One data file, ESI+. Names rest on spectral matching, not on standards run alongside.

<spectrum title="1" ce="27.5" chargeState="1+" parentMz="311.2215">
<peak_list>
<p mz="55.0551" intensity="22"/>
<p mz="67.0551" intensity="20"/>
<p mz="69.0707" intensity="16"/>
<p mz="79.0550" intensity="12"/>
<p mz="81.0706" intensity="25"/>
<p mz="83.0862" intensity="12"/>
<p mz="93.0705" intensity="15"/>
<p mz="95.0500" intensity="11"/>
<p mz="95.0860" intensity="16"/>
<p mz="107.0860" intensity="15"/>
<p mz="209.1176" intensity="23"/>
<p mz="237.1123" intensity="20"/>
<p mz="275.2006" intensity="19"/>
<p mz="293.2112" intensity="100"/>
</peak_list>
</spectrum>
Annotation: The ion is C18H31O4+. Confidence 1.00.
Annotated peaks: 293.2112 C18H29O3+ (loss of H2O) | 275.2006 C18H27O2+ (loss of 2 H2O) | 209.1176 C12H17O3+ (loss of C6H14O) | 107.0860 C8H11+ | 95.0860 C7H11+ | 95.0500 C6H7O+ | 93.0705 C7H9+ | 83.0862 C6H11+ | 81.0706 C6H9+ | 79.0550 C6H7+ | 69.0707 C5H9+ | 67.0551 C5H7+ | 55.0551 C4H7+

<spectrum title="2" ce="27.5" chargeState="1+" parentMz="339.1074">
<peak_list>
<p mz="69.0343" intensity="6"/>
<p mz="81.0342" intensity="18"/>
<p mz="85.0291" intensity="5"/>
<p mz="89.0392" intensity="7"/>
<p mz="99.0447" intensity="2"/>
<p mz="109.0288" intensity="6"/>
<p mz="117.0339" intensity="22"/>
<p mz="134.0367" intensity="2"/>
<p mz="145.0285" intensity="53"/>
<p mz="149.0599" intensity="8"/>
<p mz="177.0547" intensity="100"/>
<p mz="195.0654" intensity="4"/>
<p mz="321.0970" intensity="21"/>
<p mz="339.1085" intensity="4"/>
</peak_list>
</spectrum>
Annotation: The ion is C16H19O8+. Likely class: Cinnamic acids and derivatives. Confidence 1.00.
Annotated peaks: 339.1085 precursor | 321.0970 C16H17O7+ (loss of H2O) | 177.0547 C10H9O3+ (loss of C6H10O5) | 149.0599 C9H9O2+ (loss of C7H10O6) | 145.0285 C9H5O2+ (loss of C7H14O6) | 117.0339 C8H5O+ | 109.0288 C6H5O2+ | 89.0392 C7H5+ | 85.0291 C4H5O2+ | 81.0342 C5H5O+ | 69.0343 C4H5O+

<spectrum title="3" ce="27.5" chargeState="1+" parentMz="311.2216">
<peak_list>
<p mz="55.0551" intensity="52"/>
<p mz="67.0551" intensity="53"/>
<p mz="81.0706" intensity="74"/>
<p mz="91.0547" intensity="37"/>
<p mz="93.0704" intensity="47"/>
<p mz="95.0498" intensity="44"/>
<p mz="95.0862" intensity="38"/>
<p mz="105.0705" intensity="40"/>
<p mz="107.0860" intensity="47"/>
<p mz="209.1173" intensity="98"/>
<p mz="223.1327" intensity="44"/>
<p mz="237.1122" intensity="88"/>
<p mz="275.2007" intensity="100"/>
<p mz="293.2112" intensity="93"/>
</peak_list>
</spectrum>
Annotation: The ion is C18H31O4+. Confidence 0.99.
Annotated peaks: 293.2112 C18H29O3+ (loss of H2O) | 275.2007 C18H27O2+ (loss of 2 H2O) | 223.1327 C13H19O3+ (loss of C5H12O) | 209.1173 C12H17O3+ (loss of C6H14O) | 107.0860 C8H11+ | 105.0705 C8H9+ | 95.0862 C7H11+ | 95.0498 C6H7O+ | 93.0704 C7H9+ | 91.0547 C7H7+ | 81.0706 C6H9+ | 67.0551 C5H7+ | 55.0551 C4H7+

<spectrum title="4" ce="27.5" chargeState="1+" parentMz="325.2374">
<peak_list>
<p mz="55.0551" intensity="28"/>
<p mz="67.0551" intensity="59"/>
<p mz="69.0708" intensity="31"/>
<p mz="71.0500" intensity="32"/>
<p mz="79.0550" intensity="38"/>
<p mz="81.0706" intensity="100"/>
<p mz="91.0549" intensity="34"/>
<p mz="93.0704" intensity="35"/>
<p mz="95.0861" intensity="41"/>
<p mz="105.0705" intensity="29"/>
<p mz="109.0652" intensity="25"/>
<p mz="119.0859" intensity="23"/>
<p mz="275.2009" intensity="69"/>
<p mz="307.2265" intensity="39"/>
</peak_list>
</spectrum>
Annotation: The ion is C19H33O4+. Confidence 1.00.
Annotated peaks: 307.2265 C19H31O3+ (loss of H2O) | 275.2009 C18H27O2+ (loss of CH6O2) | 119.0859 C9H11+ | 109.0652 C7H9O+ | 105.0705 C8H9+ | 95.0861 C7H11+ | 93.0704 C7H9+ | 91.0549 C7H7+ | 81.0706 C6H9+ | 79.0550 C6H7+ | 71.0500 C4H7O+ | 69.0708 C5H9+ | 67.0551 C5H7+ | 55.0551 C4H7+

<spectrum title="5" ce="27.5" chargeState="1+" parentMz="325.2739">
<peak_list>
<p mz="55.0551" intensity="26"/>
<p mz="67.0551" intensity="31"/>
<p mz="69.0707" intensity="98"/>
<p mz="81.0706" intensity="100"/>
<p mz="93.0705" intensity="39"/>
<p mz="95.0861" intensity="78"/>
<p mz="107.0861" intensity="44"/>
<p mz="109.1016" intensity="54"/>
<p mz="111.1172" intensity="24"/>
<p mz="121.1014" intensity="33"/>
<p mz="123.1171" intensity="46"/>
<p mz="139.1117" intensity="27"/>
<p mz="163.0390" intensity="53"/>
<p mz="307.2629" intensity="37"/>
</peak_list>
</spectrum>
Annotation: The ion is C20H37O3+. Confidence 1.00.
Annotated peaks: 307.2629 C20H35O2+ (loss of H2O) | 139.1117 C9H15O+ (loss of C11H22O2) | 123.1171 C9H15+ | 121.1014 C9H13+ | 111.1172 C8H15+ | 109.1016 C8H13+ | 107.0861 C8H11+ | 95.0861 C7H11+ | 93.0705 C7H9+ | 81.0706 C6H9+ | 69.0707 C5H9+ | 67.0551 C5H7+ | 55.0551 C4H7+

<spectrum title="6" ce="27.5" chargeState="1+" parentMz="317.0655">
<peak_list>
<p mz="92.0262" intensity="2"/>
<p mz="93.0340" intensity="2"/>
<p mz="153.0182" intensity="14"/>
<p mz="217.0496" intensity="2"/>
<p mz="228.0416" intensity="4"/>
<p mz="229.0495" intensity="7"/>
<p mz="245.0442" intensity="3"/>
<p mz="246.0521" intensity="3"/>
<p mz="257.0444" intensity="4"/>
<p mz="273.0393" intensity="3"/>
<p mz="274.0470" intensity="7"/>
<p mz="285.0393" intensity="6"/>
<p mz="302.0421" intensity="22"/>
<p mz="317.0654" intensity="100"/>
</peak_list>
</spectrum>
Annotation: The ion is C16H13O7+. Likely class: Flavonoids. Confidence 1.00.
Annotated peaks: 317.0654 precursor | 302.0421 C15H10O7+• | 285.0393 C15H9O6+ (loss of CH4O) | 274.0470 C14H10O6+• | 273.0393 C14H9O6+ (loss of C2H4O) | 257.0444 C14H9O5+ (loss of C2H4O2) | 246.0521 C13H10O5+• | 245.0442 C13H9O5+ (loss of C3H4O2) | 229.0495 C13H9O4+ (loss of C3H4O3) | 228.0416 C13H8O4+• | 217.0496 C12H9O4+ (loss of C4H4O3) | 153.0182 C7H5O4+ (loss of C9H8O3) | 93.0340 C6H5O+ | 92.0262 C6H4O+•

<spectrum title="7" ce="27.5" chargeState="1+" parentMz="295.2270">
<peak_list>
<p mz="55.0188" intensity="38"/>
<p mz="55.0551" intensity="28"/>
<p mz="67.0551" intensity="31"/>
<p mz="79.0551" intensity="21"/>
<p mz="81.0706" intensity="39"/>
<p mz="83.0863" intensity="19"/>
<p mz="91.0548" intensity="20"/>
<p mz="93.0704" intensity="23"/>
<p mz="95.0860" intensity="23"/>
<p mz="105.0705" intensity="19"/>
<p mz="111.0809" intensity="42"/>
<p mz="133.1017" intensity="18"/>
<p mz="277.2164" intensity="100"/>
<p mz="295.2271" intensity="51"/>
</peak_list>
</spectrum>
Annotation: The ion is C18H31O3+. Confidence 1.00.
Annotated peaks: 295.2271 precursor | 277.2164 C18H29O2+ (loss of H2O) | 133.1017 C10H13+ (loss of C8H18O3) | 111.0809 C7H11O+ (loss of C11H20O2) | 105.0705 C8H9+ (loss of C10H22O3) | 95.0860 C7H11+ | 93.0704 C7H9+ | 91.0548 C7H7+ | 83.0863 C6H11+ | 81.0706 C6H9+ | 79.0551 C6H7+ | 67.0551 C5H7+ | 55.0551 C4H7+ | 55.0188 C3H3O+

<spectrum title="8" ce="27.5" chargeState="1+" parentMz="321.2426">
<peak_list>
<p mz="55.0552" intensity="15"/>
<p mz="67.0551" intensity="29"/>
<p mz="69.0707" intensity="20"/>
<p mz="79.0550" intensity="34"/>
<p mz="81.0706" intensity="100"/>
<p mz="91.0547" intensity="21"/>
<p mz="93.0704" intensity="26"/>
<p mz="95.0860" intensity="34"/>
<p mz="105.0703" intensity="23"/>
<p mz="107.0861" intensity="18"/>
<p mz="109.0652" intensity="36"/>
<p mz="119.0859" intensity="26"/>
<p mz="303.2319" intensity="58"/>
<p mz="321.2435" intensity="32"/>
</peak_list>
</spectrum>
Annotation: Ion C20H33O3+, likely [M+H]+ of C20H32O3; structure open. Confidence 0.79.
Annotated peaks: 321.2435 precursor | 303.2319 C20H31O2+ (loss of H2O) | 119.0859 C9H11+ | 109.0652 C7H9O+ | 107.0861 C8H11+ | 105.0703 C8H9+ | 95.0860 C7H11+ | 93.0704 C7H9+ | 91.0547 C7H7+ | 81.0706 C6H9+ | 79.0550 C6H7+ | 69.0707 C5H9+ | 67.0551 C5H7+ | 55.0552 C4H7+

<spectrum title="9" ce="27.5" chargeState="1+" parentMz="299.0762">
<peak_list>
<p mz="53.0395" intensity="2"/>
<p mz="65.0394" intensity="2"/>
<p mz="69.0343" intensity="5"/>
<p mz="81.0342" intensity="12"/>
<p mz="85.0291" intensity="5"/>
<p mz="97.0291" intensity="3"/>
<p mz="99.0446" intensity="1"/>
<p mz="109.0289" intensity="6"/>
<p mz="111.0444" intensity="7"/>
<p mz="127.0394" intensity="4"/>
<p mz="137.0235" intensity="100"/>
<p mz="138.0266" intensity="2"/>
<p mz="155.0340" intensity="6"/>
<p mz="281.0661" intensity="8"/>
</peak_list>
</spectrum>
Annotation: The ion is C13H15O8+. Confidence 1.00.
Annotated peaks: 281.0661 C13H13O7+ (loss of H2O) | 155.0340 C7H7O4+ (loss of C6H8O4) | 137.0235 C7H5O3+ (loss of C6H10O5) | 127.0394 C6H7O3+ (loss of C7H8O5) | 111.0444 C6H7O2+ (loss of C7H8O6) | 109.0289 C6H5O2+ (loss of C7H10O6) | 85.0291 C4H5O2+ | 81.0342 C5H5O+ | 69.0343 C4H5O+

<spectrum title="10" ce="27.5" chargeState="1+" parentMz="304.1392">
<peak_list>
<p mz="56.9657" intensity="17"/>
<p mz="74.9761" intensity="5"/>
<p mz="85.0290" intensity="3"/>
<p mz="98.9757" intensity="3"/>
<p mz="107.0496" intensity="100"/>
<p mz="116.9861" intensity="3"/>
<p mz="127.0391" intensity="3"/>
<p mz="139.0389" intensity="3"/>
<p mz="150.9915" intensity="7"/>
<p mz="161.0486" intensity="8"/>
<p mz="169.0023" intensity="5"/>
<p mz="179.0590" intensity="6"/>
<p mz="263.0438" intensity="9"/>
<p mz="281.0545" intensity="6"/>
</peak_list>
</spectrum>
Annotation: The ion is C13H22NO7+. Confidence 1.00.
Annotated peaks: 107.0496 C7H7O+ (loss of C6H15NO6)
Candidates for C13H18O7 [M+NH4]+, with the chance of each: Salicin, OCc1ccccc1OC1OC(CO)C(O)C(O)C1O (0.26) | Gastrodin, OCc1ccc(OC2OC(CO)C(O)C(O)C2O)cc1 (0.05) | something else (0.69)

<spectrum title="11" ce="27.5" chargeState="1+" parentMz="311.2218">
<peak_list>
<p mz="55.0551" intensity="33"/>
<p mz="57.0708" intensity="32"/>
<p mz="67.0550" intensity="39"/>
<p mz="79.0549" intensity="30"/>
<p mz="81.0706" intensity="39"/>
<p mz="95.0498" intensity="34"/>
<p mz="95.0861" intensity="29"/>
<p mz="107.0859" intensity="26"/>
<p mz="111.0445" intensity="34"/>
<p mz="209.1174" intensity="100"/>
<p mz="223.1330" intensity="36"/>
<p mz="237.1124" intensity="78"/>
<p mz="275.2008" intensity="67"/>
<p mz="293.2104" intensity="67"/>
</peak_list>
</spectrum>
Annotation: The ion is C18H31O4+. Confidence 0.99.
Annotated peaks: 275.2008 C18H27O2+ (loss of 2 H2O) | 223.1330 C13H19O3+ (loss of C5H12O) | 209.1174 C12H17O3+ (loss of C6H14O) | 111.0445 C6H7O2+ | 107.0859 C8H11+ | 95.0861 C7H11+ | 95.0498 C6H7O+ | 81.0706 C6H9+ | 79.0549 C6H7+ | 67.0550 C5H7+ | 57.0708 C4H9+ | 55.0551 C4H7+

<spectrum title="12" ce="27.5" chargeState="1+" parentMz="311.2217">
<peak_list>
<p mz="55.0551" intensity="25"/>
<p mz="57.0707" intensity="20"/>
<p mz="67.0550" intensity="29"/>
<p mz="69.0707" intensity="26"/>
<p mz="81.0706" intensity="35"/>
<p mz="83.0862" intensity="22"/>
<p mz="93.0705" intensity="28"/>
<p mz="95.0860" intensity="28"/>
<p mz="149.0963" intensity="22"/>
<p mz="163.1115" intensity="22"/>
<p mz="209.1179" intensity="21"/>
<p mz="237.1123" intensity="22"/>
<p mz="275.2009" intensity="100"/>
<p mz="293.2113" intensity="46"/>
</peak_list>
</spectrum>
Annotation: The ion is C18H31O4+. Confidence 1.00.
Annotated peaks: 293.2113 C18H29O3+ (loss of H2O) | 275.2009 C18H27O2+ (loss of 2 H2O) | 209.1179 C12H17O3+ (loss of C6H14O) | 163.1115 C11H15O+ (loss of C7H16O3) | 149.0963 C10H13O+ (loss of C8H18O3) | 95.0860 C7H11+ | 93.0705 C7H9+ | 83.0862 C6H11+ | 81.0706 C6H9+ | 69.0707 C5H9+ | 67.0550 C5H7+ | 57.0707 C4H9+ | 55.0551 C4H7+

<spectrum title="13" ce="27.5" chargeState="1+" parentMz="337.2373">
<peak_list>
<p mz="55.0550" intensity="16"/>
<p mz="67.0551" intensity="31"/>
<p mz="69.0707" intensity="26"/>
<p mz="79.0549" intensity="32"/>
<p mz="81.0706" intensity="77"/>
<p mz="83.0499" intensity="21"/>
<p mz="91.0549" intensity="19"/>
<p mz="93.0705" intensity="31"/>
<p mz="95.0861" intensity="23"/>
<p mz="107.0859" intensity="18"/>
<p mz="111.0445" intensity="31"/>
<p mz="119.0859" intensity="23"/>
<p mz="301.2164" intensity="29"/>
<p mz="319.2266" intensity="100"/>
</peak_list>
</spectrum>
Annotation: The ion is C20H33O4+. Confidence 1.00.
Annotated peaks: 319.2266 C20H31O3+ (loss of H2O) | 301.2164 C20H29O2+ (loss of 2 H2O) | 119.0859 C9H11+ | 111.0445 C6H7O2+ | 107.0859 C8H11+ | 95.0861 C7H11+ | 93.0705 C7H9+ | 91.0549 C7H7+ | 83.0499 C5H7O+ | 81.0706 C6H9+ | 79.0549 C6H7+ | 69.0707 C5H9+ | 67.0551 C5H7+ | 55.0550 C4H7+

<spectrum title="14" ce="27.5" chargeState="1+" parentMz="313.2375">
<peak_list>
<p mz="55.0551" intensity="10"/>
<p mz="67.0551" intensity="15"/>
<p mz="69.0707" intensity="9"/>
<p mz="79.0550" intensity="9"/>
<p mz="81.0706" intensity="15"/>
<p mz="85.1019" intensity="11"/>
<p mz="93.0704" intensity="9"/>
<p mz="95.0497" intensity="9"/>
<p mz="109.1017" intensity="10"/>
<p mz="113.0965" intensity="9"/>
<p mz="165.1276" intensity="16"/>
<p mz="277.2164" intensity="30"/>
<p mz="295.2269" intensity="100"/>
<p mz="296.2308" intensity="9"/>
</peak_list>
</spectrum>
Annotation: The ion is C18H33O4+. Confidence 1.00.
Annotated peaks: 295.2269 C18H31O3+ (loss of H2O) | 277.2164 C18H29O2+ (loss of 2 H2O) | 165.1276 C11H17O+ (loss of C7H16O3) | 113.0965 C7H13O+ | 109.1017 C8H13+ | 95.0497 C6H7O+ | 93.0704 C7H9+ | 85.1019 C6H13+ | 81.0706 C6H9+ | 79.0550 C6H7+ | 69.0707 C5H9+ | 67.0551 C5H7+ | 55.0551 C4H7+

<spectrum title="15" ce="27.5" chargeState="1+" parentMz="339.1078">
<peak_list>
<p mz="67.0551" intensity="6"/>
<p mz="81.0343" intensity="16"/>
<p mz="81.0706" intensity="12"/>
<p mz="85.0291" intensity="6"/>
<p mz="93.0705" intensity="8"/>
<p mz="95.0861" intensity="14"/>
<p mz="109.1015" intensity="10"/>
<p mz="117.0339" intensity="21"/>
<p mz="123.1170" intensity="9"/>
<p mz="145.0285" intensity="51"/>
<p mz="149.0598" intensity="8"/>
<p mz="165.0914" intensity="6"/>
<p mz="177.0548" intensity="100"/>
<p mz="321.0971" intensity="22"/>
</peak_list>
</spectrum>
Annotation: The ion is C16H19O8+. Confidence 1.00.
Annotated peaks: 321.0971 C16H17O7+ (loss of H2O) | 177.0548 C10H9O3+ (loss of C6H10O5) | 165.0914 C10H13O2+ (loss of C6H6O6) | 149.0598 C9H9O2+ (loss of C7H10O6) | 145.0285 C9H5O2+ (loss of C7H14O6) | 123.1170 C9H15+ | 117.0339 C8H5O+ | 109.1015 C8H13+ | 95.0861 C7H11+ | 93.0705 C7H9+ | 85.0291 C4H5O2+ | 81.0706 C6H9+ | 81.0343 C5H5O+ | 67.0551 C5H7+

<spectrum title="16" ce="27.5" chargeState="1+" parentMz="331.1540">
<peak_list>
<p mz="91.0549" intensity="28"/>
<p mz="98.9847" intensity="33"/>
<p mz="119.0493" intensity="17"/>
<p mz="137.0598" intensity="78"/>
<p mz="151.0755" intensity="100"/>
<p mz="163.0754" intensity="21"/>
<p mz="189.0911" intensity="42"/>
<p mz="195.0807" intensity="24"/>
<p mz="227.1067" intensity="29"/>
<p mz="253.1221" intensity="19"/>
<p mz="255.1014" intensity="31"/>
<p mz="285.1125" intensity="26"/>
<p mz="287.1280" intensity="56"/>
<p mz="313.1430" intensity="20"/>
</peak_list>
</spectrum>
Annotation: The ion is C19H23O5+. Confidence 1.00.
Annotated peaks: 313.1430 C19H21O4+ (loss of H2O) | 287.1280 C17H19O4+ (loss of C2H4O) | 285.1125 C17H17O4+ (loss of C2H6O) | 255.1014 C16H15O3+ (loss of C3H8O2) | 253.1221 C17H17O2+ (loss of C2H6O3) | 227.1067 C15H15O2+ (loss of C4H8O3) | 195.0807 C14H11O+ (loss of C5H12O4) | 189.0911 C12H13O2+ (loss of C7H10O3) | 163.0754 C10H11O2+ (loss of C9H12O3) | 151.0755 C9H11O2+ (loss of C10H12O3) | 137.0598 C8H9O2+ (loss of C11H14O3) | 119.0493 C8H7O+ | 91.0549 C7H7+

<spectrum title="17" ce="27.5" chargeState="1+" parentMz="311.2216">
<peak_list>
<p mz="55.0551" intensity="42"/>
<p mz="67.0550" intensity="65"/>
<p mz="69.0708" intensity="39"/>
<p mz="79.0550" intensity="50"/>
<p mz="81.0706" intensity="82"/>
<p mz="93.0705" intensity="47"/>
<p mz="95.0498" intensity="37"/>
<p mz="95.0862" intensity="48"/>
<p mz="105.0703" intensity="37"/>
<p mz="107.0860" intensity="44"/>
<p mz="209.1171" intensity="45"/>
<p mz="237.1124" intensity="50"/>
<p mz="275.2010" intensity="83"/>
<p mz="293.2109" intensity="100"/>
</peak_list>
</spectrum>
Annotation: The ion is C18H31O4+. Confidence 0.99.
Annotated peaks: 293.2109 C18H29O3+ (loss of H2O) | 275.2010 C18H27O2+ (loss of 2 H2O) | 209.1171 C12H17O3+ (loss of C6H14O) | 107.0860 C8H11+ | 105.0703 C8H9+ | 95.0862 C7H11+ | 95.0498 C6H7O+ | 93.0705 C7H9+ | 81.0706 C6H9+ | 79.0550 C6H7+ | 69.0708 C5H9+ | 67.0550 C5H7+ | 55.0551 C4H7+

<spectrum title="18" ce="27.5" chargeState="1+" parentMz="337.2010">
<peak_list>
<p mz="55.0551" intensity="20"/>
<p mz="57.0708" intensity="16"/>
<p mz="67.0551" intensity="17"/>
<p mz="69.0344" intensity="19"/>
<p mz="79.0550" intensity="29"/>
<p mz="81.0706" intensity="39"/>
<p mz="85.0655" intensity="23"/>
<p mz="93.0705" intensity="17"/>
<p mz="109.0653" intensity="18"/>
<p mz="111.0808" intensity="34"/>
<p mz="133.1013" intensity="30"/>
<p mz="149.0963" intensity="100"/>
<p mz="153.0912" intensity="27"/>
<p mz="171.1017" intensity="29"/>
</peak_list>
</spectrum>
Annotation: Ion C19H29O5+, likely [M+H]+ of C19H28O5; structure open. Confidence 0.93.
Annotated peaks: 171.1017 C9H15O3+ (loss of C10H14O2) | 153.0912 C9H13O2+ (loss of C10H16O3) | 149.0963 C10H13O+ (loss of C9H16O4) | 133.1013 C10H13+ | 111.0808 C7H11O+ | 109.0653 C7H9O+ | 93.0705 C7H9+ | 85.0655 C5H9O+ | 81.0706 C6H9+ | 79.0550 C6H7+ | 69.0344 C4H5O+ | 67.0551 C5H7+ | 57.0708 C4H9+ | 55.0551 C4H7+

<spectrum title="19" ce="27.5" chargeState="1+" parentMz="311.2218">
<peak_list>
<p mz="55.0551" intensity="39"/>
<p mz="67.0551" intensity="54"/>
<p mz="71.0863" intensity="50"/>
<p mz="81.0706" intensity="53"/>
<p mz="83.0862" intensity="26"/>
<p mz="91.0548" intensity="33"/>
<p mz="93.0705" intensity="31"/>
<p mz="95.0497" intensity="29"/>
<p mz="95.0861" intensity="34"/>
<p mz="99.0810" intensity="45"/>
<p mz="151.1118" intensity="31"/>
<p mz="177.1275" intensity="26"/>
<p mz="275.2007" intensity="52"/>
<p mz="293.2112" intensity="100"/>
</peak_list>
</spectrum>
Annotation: The ion is C18H31O4+. Confidence 1.00.
Annotated peaks: 293.2112 C18H29O3+ (loss of H2O) | 275.2007 C18H27O2+ (loss of 2 H2O) | 177.1275 C12H17O+ (loss of C6H14O3) | 151.1118 C10H15O+ (loss of C8H16O3) | 99.0810 C6H11O+ | 95.0861 C7H11+ | 95.0497 C6H7O+ | 93.0705 C7H9+ | 91.0548 C7H7+ | 83.0862 C6H11+ | 81.0706 C6H9+ | 71.0863 C5H11+ | 67.0551 C5H7+ | 55.0551 C4H7+

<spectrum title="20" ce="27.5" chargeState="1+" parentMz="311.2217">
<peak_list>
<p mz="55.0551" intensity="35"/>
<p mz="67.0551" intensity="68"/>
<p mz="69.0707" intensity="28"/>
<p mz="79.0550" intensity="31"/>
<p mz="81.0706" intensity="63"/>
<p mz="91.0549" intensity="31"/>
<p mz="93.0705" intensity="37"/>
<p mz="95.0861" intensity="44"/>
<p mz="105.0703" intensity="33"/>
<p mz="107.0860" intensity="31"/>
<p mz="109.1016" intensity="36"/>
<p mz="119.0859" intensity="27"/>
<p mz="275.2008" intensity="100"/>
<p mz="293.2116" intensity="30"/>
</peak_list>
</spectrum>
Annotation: The ion is C18H31O4+. Confidence 1.00.
Annotated peaks: 293.2116 C18H29O3+ (loss of H2O) | 275.2008 C18H27O2+ (loss of 2 H2O) | 119.0859 C9H11+ (loss of C9H20O4) | 109.1016 C8H13+ | 107.0860 C8H11+ | 105.0703 C8H9+ | 95.0861 C7H11+ | 93.0705 C7H9+ | 91.0549 C7H7+ | 81.0706 C6H9+ | 79.0550 C6H7+ | 69.0707 C5H9+ | 67.0551 C5H7+ | 55.0551 C4H7+

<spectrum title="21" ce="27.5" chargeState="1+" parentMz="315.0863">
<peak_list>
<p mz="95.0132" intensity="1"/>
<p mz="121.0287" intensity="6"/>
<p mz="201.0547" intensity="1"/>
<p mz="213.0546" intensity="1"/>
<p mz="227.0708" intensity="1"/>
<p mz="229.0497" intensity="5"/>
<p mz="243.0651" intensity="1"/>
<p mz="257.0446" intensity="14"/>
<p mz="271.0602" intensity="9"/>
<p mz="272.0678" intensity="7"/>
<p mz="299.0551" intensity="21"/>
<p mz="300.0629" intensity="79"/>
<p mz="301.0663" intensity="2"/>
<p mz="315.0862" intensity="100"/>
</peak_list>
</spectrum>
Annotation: Jaranol, C17H14O6, [M+H]+, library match (level 2). SMILES c1cc(O)ccc1-c1oc2cc(OC)cc(O)c2c(=O)c1OC. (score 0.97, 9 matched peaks).
Annotated peaks: 315.0862 precursor | 300.0629 C16H12O6+• | 299.0551 C16H11O6+ (loss of CH4) | 271.0602 C15H11O5+ (loss of C2H4O) | 257.0446 C14H9O5+ (loss of C3H6O) | 243.0651 C14H11O4+ (loss of C3H4O2) | 229.0497 C13H9O4+ (loss of C4H6O2) | 227.0708 C14H11O3+ (loss of C3H4O3) | 213.0546 C13H9O3+ (loss of C4H6O3) | 121.0287 C7H5O2+ (loss of C10H10O4)

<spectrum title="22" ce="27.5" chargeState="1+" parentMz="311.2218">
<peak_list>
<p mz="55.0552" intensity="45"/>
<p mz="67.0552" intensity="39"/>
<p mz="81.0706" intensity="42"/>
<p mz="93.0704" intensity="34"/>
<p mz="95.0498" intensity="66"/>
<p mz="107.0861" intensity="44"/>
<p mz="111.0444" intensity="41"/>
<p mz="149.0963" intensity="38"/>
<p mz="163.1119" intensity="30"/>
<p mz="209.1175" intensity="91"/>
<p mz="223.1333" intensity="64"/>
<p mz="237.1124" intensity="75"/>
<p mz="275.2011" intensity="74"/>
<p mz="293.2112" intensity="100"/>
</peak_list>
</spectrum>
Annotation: The ion is C18H31O4+. Confidence 0.99.
Annotated peaks: 293.2112 C18H29O3+ (loss of H2O) | 275.2011 C18H27O2+ (loss of 2 H2O) | 223.1333 C13H19O3+ (loss of C5H12O) | 209.1175 C12H17O3+ (loss of C6H14O) | 163.1119 C11H15O+ (loss of C7H16O3) | 149.0963 C10H13O+ (loss of C8H18O3) | 111.0444 C6H7O2+ | 107.0861 C8H11+ | 95.0498 C6H7O+ | 93.0704 C7H9+ | 81.0706 C6H9+ | 67.0552 C5H7+ | 55.0552 C4H7+

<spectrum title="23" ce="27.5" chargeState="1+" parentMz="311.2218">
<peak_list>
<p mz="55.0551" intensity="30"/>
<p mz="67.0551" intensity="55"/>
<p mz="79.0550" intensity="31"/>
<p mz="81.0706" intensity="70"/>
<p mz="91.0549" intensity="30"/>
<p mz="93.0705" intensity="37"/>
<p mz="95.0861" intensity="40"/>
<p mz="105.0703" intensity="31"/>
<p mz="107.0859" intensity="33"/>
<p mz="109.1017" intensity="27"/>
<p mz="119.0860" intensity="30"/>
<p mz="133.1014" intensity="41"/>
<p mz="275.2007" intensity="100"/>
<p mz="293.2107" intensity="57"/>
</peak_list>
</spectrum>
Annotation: The ion is C18H31O4+. Confidence 1.00.
Annotated peaks: 293.2107 C18H29O3+ (loss of H2O) | 275.2007 C18H27O2+ (loss of 2 H2O) | 133.1014 C10H13+ (loss of C8H18O4) | 119.0860 C9H11+ (loss of C9H20O4) | 109.1017 C8H13+ | 107.0859 C8H11+ | 105.0703 C8H9+ | 95.0861 C7H11+ | 93.0705 C7H9+ | 91.0549 C7H7+ | 81.0706 C6H9+ | 79.0550 C6H7+ | 67.0551 C5H7+ | 55.0551 C4H7+

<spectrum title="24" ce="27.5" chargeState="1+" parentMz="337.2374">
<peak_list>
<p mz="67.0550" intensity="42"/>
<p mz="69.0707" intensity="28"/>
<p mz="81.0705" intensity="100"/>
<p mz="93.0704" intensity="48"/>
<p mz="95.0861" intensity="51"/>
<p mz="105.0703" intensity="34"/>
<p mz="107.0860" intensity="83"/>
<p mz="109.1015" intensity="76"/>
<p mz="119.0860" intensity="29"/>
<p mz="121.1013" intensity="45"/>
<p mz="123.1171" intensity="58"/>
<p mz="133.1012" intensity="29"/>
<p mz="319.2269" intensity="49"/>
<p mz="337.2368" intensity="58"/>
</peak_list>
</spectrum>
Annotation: The ion is C20H33O4+. Confidence 1.00.
Annotated peaks: 337.2368 precursor | 319.2269 C20H31O3+ (loss of H2O) | 133.1012 C10H13+ | 123.1171 C9H15+ | 121.1013 C9H13+ | 119.0860 C9H11+ | 109.1015 C8H13+ | 107.0860 C8H11+ | 105.0703 C8H9+ | 95.0861 C7H11+ | 93.0704 C7H9+ | 81.0705 C6H9+ | 69.0707 C5H9+ | 67.0550 C5H7+

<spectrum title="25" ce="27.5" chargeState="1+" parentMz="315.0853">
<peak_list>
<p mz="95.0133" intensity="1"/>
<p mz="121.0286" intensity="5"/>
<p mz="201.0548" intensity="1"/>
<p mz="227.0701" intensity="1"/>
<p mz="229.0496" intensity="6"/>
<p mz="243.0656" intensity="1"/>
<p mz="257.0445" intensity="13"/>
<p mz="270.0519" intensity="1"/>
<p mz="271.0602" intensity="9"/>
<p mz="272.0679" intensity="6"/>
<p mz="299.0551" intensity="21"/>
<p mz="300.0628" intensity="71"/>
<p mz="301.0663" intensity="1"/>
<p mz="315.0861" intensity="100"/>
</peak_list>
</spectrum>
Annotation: [M+H]+, C17H14O6, COc1cc(O)c2c(=O)c(OC)c(-c3ccc(O)cc3)oc2c1, Jaranol [level 2] Regioisomers cannot be ruled out by MS2. Class: Phenylpropanoids and polyketides > Flavonoids. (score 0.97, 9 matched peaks).
Annotated peaks: 315.0861 precursor | 300.0628 C16H12O6+• | 299.0551 C16H11O6+ (loss of CH4) | 271.0602 C15H11O5+ (loss of C2H4O) | 257.0445 C14H9O5+ (loss of C3H6O) | 243.0656 C14H11O4+ (loss of C3H4O2) | 229.0496 C13H9O4+ (loss of C4H6O2) | 227.0701 C14H11O3+ (loss of C3H4O3) | 121.0286 C7H5O2+ (loss of C10H10O4)

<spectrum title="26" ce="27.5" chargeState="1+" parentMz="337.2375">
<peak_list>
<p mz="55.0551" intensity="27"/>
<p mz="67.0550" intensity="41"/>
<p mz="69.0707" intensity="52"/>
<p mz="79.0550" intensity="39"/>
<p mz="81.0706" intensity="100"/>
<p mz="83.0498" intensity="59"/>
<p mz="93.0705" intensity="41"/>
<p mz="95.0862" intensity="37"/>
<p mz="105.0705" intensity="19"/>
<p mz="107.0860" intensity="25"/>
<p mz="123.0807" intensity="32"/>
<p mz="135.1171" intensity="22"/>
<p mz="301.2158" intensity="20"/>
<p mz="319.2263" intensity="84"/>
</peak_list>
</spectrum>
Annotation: The ion is C20H33O4+. Confidence 1.00.
Annotated peaks: 319.2263 C20H31O3+ (loss of H2O) | 135.1171 C10H15+ | 123.0807 C8H11O+ | 107.0860 C8H11+ | 105.0705 C8H9+ | 95.0862 C7H11+ | 93.0705 C7H9+ | 83.0498 C5H7O+ | 81.0706 C6H9+ | 79.0550 C6H7+ | 69.0707 C5H9+ | 67.0550 C5H7+ | 55.0551 C4H7+

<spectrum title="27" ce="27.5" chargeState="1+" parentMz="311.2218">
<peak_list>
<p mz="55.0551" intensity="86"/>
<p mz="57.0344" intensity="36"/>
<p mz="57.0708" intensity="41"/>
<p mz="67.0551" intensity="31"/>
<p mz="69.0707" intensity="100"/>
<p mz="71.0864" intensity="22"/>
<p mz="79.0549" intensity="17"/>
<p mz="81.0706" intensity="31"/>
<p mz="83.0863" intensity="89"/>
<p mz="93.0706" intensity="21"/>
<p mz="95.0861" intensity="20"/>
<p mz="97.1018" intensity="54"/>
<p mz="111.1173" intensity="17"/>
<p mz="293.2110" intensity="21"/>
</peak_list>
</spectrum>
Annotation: The ion is C18H31O4+. Confidence 1.00.
Annotated peaks: 293.2110 C18H29O3+ (loss of H2O) | 111.1173 C8H15+ | 97.1018 C7H13+ | 95.0861 C7H11+ | 93.0706 C7H9+ | 83.0863 C6H11+ | 81.0706 C6H9+ | 79.0549 C6H7+ | 71.0864 C5H11+ | 69.0707 C5H9+ | 67.0551 C5H7+ | 57.0708 C4H9+ | 57.0344 C3H5O+ | 55.0551 C4H7+

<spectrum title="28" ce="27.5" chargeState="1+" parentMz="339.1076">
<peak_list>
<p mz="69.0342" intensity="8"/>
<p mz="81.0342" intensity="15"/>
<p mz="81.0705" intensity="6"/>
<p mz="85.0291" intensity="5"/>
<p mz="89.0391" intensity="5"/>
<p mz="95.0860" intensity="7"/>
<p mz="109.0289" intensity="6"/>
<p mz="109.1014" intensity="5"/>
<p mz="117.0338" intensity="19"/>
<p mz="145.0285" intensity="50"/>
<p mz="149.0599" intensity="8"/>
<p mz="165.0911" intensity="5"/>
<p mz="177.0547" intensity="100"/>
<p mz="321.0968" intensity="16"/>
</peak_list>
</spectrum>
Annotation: The ion is C16H19O8+. Likely class: Cinnamic acids and derivatives. Confidence 1.00.
Annotated peaks: 321.0968 C16H17O7+ (loss of H2O) | 177.0547 C10H9O3+ (loss of C6H10O5) | 165.0911 C10H13O2+ (loss of C6H6O6) | 149.0599 C9H9O2+ (loss of C7H10O6) | 145.0285 C9H5O2+ (loss of C7H14O6) | 117.0338 C8H5O+ | 109.1014 C8H13+ | 109.0289 C6H5O2+ | 95.0860 C7H11+ | 89.0391 C7H5+ | 85.0291 C4H5O2+ | 81.0705 C6H9+ | 81.0342 C5H5O+ | 69.0342 C4H5O+

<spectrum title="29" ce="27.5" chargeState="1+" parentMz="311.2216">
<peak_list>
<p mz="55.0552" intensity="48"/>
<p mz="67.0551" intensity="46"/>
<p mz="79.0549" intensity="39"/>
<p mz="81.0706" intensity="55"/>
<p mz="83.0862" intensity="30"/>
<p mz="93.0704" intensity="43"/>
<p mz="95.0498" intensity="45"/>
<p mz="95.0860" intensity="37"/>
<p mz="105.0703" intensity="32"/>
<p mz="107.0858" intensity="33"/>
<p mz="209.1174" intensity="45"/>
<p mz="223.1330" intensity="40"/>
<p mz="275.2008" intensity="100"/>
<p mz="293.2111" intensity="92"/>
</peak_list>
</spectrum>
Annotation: The ion is C18H31O4+. Confidence 0.99.
Annotated peaks: 293.2111 C18H29O3+ (loss of H2O) | 275.2008 C18H27O2+ (loss of 2 H2O) | 223.1330 C13H19O3+ (loss of C5H12O) | 209.1174 C12H17O3+ (loss of C6H14O) | 107.0858 C8H11+ | 105.0703 C8H9+ | 95.0860 C7H11+ | 95.0498 C6H7O+ | 93.0704 C7H9+ | 83.0862 C6H11+ | 81.0706 C6H9+ | 79.0549 C6H7+ | 67.0551 C5H7+ | 55.0552 C4H7+

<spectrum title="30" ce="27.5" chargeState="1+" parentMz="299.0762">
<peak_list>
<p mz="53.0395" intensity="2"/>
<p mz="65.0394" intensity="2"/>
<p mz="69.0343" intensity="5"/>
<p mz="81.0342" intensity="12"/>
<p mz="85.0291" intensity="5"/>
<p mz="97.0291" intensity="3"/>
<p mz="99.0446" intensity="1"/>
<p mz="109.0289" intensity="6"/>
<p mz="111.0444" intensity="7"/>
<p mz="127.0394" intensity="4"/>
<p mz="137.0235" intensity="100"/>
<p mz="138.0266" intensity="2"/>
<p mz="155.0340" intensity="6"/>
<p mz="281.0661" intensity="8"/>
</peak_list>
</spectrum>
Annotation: The ion is C13H15O8+. Confidence 1.00.
Annotated peaks: 281.0661 C13H13O7+ (loss of H2O) | 155.0340 C7H7O4+ (loss of C6H8O4) | 137.0235 C7H5O3+ (loss of C6H10O5) | 127.0394 C6H7O3+ (loss of C7H8O5) | 111.0444 C6H7O2+ (loss of C7H8O6) | 109.0289 C6H5O2+ (loss of C7H10O6) | 85.0291 C4H5O2+ | 81.0342 C5H5O+ | 69.0343 C4H5O+

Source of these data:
Organism listed for the study: Macadamia ternifolia
Acquired on: Q Exactive
Title: Reference metabolome of Macadamia ternifolia, several tissues, redundant spectra removed
